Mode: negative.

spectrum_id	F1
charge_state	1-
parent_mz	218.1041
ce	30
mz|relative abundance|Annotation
71.0140|102|C3H3O2-
71.0502|64|C4H7O-
88.0405|999|C3H6NO2-
146.0824|477|C6H12NO3- (C3H4O2 lost)
218.1038|358|C9H16NO5- precursor
$$$$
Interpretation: [M-H]-, C9H17NO5, CC(C)(CO)C(O)C(=O)NCCC(=O)O, pantothenic acid [level 2]. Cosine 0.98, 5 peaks. It comes off at 1.9 min.

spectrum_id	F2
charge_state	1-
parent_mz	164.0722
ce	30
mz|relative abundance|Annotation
72.0092|341|C2H2NO2- (C7H8 lost)
147.0454|999|C9H7O2- (NH3 lost)
164.0720|662|C9H10NO2- precursor
$$$$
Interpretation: Phenylalanine, NC(Cc1ccccc1)C(=O)O or a close isomer (C9H11NO2, [M-H]-). Confidence 0.96. It comes off at 2.8 min.
Chance of each structure for C9H11NO2 [M-H]-: Phenylalanine, NC(Cc1ccccc1)C(=O)O, p=48%; not listed, p=52%

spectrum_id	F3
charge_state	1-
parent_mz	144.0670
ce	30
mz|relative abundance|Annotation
74.0250|132|C2H4NO2- (C4H6O lost)
88.0404|999|C3H6NO2- (C3H4O lost)
95.0617|95|
144.0671|103|C6H10NO3- precursor
$$$$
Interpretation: Likely formula C6H11NO3 ([M-H]-, ion C6H10NO3-). Confidence 0.92. It comes off at 2.5 min.
Chance of each structure for C6H11NO3 [M-H]-: 3,4-dihydroxy-3,5-dimethylpyrrolidin-2-one, CC1NC(=O)C(C)(O)C1O, p=10%; N-butyrylglycine, CCCC(=O)NCC(=O)O, p=4%; not listed, p=86%

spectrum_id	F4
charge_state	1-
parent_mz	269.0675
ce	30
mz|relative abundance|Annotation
71.0505|51|C4H7O-
72.9931|92|C2HO3-
99.0086|46|C4H3O3-
111.0088|66|C5H3O3-
113.0250|44|C5H5O3-
123.0448|76|C7H7O2-
125.0243|195|C6H5O3-
127.0396|45|C6H7O3-
139.0404|103|C7H7O3-
167.0352|76|C8H7O4-
179.0349|52|C9H7O4- (C3H6O3 lost)
195.0666|58|C10H11O4- (C2H2O3 lost)
251.0571|118|C12H11O6- (H2O lost)
269.0667|999|C12H13O7- precursor
$$$$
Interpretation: Composition C12H13O7-; not identified further. Confidence 0.99. It comes off at 2.5 min.

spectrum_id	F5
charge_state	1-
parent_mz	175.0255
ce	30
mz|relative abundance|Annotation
69.0347|226|C4H5O-
73.0296|88|
87.0088|123|
87.0452|301|C4H7O2- (C2O4 lost)
113.0246|186|C5H5O3- (CH2O3 lost)
113.0612|210|
131.0351|76|C5H7O4- (CO2 lost)
131.0718|53|
146.9615|146|
157.0145|999|C6H5O5- (H2O lost)
175.0248|186|C6H7O6- precursor
$$$$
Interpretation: Formula C6H8O6, ion [M-H]-. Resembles Tricarballylic acid (O=C(O)CC(CC(=O)O)C(=O)O) but not peak for peak; possibly an isomer. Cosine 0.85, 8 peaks. It comes off at 1.9 min.

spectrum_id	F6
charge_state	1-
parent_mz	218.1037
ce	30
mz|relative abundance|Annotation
71.0140|133|C3H3O2-
71.0503|49|C4H7O-
88.0405|999|C3H6NO2-
96.0454|47|
131.0909|60|
140.0352|68|
146.0824|476|C6H12NO3- (C3H4O2 lost)
188.1122|153|
218.1039|321|C9H16NO5- precursor
$$$$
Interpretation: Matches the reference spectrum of pantothenic acid. Formula C9H17NO5, ion [M-H]-, structure CC(C)(CO)C(O)C(=O)NCCC(=O)O. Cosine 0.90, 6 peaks. It comes off at 2.7 min.

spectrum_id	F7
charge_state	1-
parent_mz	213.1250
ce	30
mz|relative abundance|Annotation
67.9401|31|
79.9581|34|
98.0610|53|C5H8NO-
114.0561|400|C5H8NO2- (C5H9NO lost)
147.1439|35|
169.1355|77|C9H17N2O- (CO2 lost)
213.1249|999|C10H17N2O3- precursor
$$$$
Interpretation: Likely formula C10H18N2O3 ([M-H]-, ion C10H17N2O3-). Class: Carboxylic acids and derivatives. Confidence 0.97. It comes off at 2.3 min.
Chance of each structure for C10H18N2O3 [M-H]-: Valylproline, CC(C)C(N)C(=O)N1CCCC1C(=O)O, p=26%; not listed, p=74%

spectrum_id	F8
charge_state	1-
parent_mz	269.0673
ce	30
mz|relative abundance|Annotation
69.0348|101|C4H5O-
75.0089|94|C2H3O3-
111.0092|135|C5H3O3-
113.0246|146|C5H5O3-
125.0245|688|C6H5O3-
139.0404|213|C7H7O3-
143.0353|191|C6H7O4-
151.0404|110|C8H7O3-
167.0357|167|C8H7O4-
182.0230|123|
211.0624|124|
239.0566|696|C11H11O6- (CH2O lost)
251.0565|97|C12H11O6- (H2O lost)
269.0674|999|C12H13O7- precursor
$$$$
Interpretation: Composition C12H13O7-; not identified further. Confidence 0.99. It comes off at 2.2 min.

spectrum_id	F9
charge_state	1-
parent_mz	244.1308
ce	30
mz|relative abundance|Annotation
58.0301|92|C2H4NO-
74.0249|139|C2H4NO2-
98.0249|202|C4H4NO2-
113.0357|288|C4H5N2O2-
130.0876|999|C6H12NO2-
141.1033|203|C7H13N2O-
143.1192|74|C7H15N2O-
183.1143|81|C9H15N2O2- (CH3NO2 lost)
200.1406|125|C9H18N3O2- (CO2 lost)
227.1050|169|
244.1306|829|C10H18N3O4- precursor
$$$$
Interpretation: Composition C10H18N3O4-; not identified further. Confidence 1.00. It comes off at 2.8 min.

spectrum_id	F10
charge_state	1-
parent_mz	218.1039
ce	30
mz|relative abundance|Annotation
71.0139|97|C3H3O2-
88.0405|999|C3H6NO2-
146.0824|478|C6H12NO3- (C3H4O2 lost)
218.1038|341|C9H16NO5- precursor
$$$$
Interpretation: pantothenic acid, C9H17NO5, [M-H]-, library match (level 2). SMILES CC(C)(CO)C(O)C(=O)NCCC(=O)O. It comes off at 2.2 min.

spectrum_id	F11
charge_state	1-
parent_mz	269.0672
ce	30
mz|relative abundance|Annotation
72.9932|135|C2HO3-
87.0087|73|C3H3O3-
88.0407|90|
89.0245|81|C3H5O3-
111.0088|145|C5H3O3-
123.0450|74|C7H7O2-
125.0243|246|C6H5O3-
127.0411|69|
139.0403|180|C7H7O3-
151.0399|101|C8H7O3-
167.0355|197|C8H7O4-
184.0620|72|
195.0671|207|C10H11O4- (C2H2O3 lost)
269.0669|999|C12H13O7- precursor
$$$$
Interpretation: Ion formula probably C12H13O7-. Confidence 0.82. It comes off at 2.8 min.

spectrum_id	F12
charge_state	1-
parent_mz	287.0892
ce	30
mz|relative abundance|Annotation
86.0175|44|
86.0480|50|
119.0353|115|C4H7O4-
125.0248|126|C6H5O3-
127.0405|42|C6H7O3-
128.1023|45|
139.0400|66|C7H7O3-
167.0352|54|C8H7O4-
175.9762|46|
186.0418|129|
241.0833|999|C10H13N2O5- (CH2O2 lost)
241.1076|64|
$$$$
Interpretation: Ion formula probably C11H15N2O7-. Confidence 0.79. It comes off at 2.3 min.

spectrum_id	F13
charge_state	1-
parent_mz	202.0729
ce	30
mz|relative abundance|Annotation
72.0456|192|C3H6NO-
73.0297|544|C3H5O2-
86.0615|206|C4H8NO-
88.0406|320|C3H6NO2-
102.0562|778|C4H8NO2-
114.0928|293|C6H12NO- (C2O4 lost)
115.9324|145|
128.0356|977|C5H6NO3- (C3H6O2 lost)
130.0875|999|C6H12NO2- (C2O3 lost)
157.9434|133|
158.0002|183|
158.0827|453|C7H12NO3- (CO2 lost)
184.0628|360|
202.0722|975|C8H12NO5- precursor
$$$$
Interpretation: Composition C8H12NO5-; not identified further. Confidence 1.00. It comes off at 1.9 min.

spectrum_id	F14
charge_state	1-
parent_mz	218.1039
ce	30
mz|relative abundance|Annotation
71.0140|96|C3H3O2-
71.0504|67|C4H7O-
88.0405|999|C3H6NO2-
146.0824|533|C6H12NO3- (C3H4O2 lost)
218.1036|400|C9H16NO5- precursor
$$$$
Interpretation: C9H17NO5, seen as [M-H]-. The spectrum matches pantothenic acid, CC(C)(CO)C(O)C(=O)NCCC(=O)O (MSI level 2). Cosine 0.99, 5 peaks. It comes off at 2.9 min.

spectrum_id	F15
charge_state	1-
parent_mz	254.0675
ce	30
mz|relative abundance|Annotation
70.0581|85|
84.0455|145|C4H6NO-
94.0300|114|C5H4NO-
95.0139|60|C5H3O2-
97.0300|102|C5H5O2-
124.0404|815|C6H6NO2-
125.0247|173|C6H5O3-
128.0353|339|C5H6NO3-
150.0562|70|C8H8NO2-
180.0666|533|C9H10NO3- (C2H2O3 lost)
192.0675|112|C10H10NO3- (CH2O3 lost)
193.1633|61|
210.0777|315|C10H12NO4- (CO2 lost)
254.0672|999|C11H12NO6- precursor
$$$$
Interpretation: Composition C11H12NO6-; not identified further. Confidence 1.00. It comes off at 2.7 min.

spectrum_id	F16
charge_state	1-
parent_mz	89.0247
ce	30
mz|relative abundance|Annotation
58.0064|18|
59.0139|31|C2H3O2- (CH2O lost)
60.9933|318|CHO3- (C2H4 lost)
71.0139|35|C3H3O2- (H2O lost)
89.0246|999|C3H5O3- precursor
$$$$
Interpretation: Likely formula C3H6O3 ([M-H]-, ion C3H5O3-). Confidence 0.97. It comes off at 1.8 min.
Chance of each structure for C3H6O3 [M-H]-: Lactic acid, CC(O)C(=O)O, p=18%; Dihydroxyacetone, O=C(CO)CO, p=14%; oxetane-2,2-diol, OC1(O)CCO1, p=9%; 3-hydroxypropionic acid, O=C(O)CCO, p=7%; prop-2-ene-1,1,1-triol, C=CC(O)(O)O, p=6%; not listed, p=46%

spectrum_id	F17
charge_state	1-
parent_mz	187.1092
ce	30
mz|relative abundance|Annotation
60.9127|46|
73.0408|302|C2H5N2O-
99.9257|70|
115.9211|57|
125.0610|65|C7H9O2- (CH6N2O lost)
130.0875|660|C6H12NO2- (C2H3NO lost)
133.0056|45|
141.8685|152|
143.0715|58|C7H11O3- (CH4N2 lost)
143.1190|896|C7H15N2O- (CO2 lost)
159.8787|74|
187.1094|999|C8H15N2O3- precursor
$$$$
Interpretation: Likely formula C8H16N2O3 ([M-H]-, ion C8H15N2O3-). Confidence 0.99. It comes off at 2.8 min.
Chance of each structure for C8H16N2O3 [M-H]-: Gly-Leu, CC(C)CC(NC(=O)CN)C(=O)O, p=30%; Gly-Ile, CCC(C)C(NC(=O)CN)C(=O)O, p=9%; not listed, p=61%

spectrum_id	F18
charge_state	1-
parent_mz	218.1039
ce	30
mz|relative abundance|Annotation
71.0139|109|C3H3O2-
71.0504|77|C4H7O-
88.0405|999|C3H6NO2-
140.0354|75|C6H6NO3- (C3H10O2 lost)
146.0823|561|C6H12NO3- (C3H4O2 lost)
218.1033|370|C9H16NO5- precursor
$$$$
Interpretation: Best structure, with high confidence: pantothenic acid, CC(C)(CO)C(O)C(=O)NCCC(=O)O (C9H17NO5, [M-H]-). Class: Organooxygen compounds. Confidence 0.97. It comes off at 2.4 min.
Chance of each structure for C9H17NO5 [M-H]-: pantothenic acid, CC(C)(CO)C(O)C(=O)NCCC(=O)O, p=97%; not listed, p=3%

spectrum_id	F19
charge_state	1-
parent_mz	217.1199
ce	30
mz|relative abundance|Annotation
59.0527|44|
71.0138|56|C3H3O2-
73.0409|50|C2H5N2O-
88.0406|454|C3H6NO2-
95.0187|50|
125.0245|50|C6H5O3- (C3H12N2O lost)
130.0874|604|C6H12NO2- (C3H5NO2 lost)
143.1190|240|C7H15N2O- (C2H2O3 lost)
146.0824|287|C6H12NO3- (C3H5NO lost)
187.1091|999|C8H15N2O3- (CH2O lost)
188.1129|62|
217.1205|696|C9H17N2O4- precursor
$$$$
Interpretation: Likely formula C9H18N2O4 ([M-H]-, ion C9H17N2O4-). Confidence 0.99. It comes off at 2.6 min.
Chance of each structure for C9H18N2O4 [M-H]-: Serylleucine, CC(C)CC(NC(=O)C(N)CO)C(=O)O, p=19%; Ser-Ile, CCC(C)C(NC(=O)C(N)CO)C(=O)O, p=11%; CCC(C)C(N)C(=O)OC(=O)C(N)CO, p=4%; not listed, p=66%

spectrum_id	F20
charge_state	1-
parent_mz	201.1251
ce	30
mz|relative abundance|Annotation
86.0613|55|C4H8NO-
87.0564|35|C3H7N2O-
88.0406|90|C3H6NO2-
99.8920|36|
100.9535|79|
116.9488|46|
128.9482|44|
130.0875|142|C6H12NO2- (C3H5NO lost)
134.1252|34|
140.1087|48|C8H14NO- (CH3NO2 lost)
144.9436|42|
157.1348|455|C8H17N2O- (CO2 lost)
158.0826|41|C7H12NO3- (C2H5N lost)
201.1248|999|C9H17N2O3- precursor
$$$$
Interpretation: Likely formula C9H18N2O3 ([M-H]-, ion C9H17N2O3-). Confidence 0.98. It comes off at 2.8 min.
Chance of each structure for C9H18N2O3 [M-H]-: Ala-Ile, CCC(C)C(NC(=O)C(C)N)C(=O)O, p=16%; Ala-Leu, CC(C)CC(NC(=O)C(C)N)C(=O)O, p=13%; not listed, p=71%

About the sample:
Mass spectrometer: Thermo Scientific Q Exactive Plus
Repository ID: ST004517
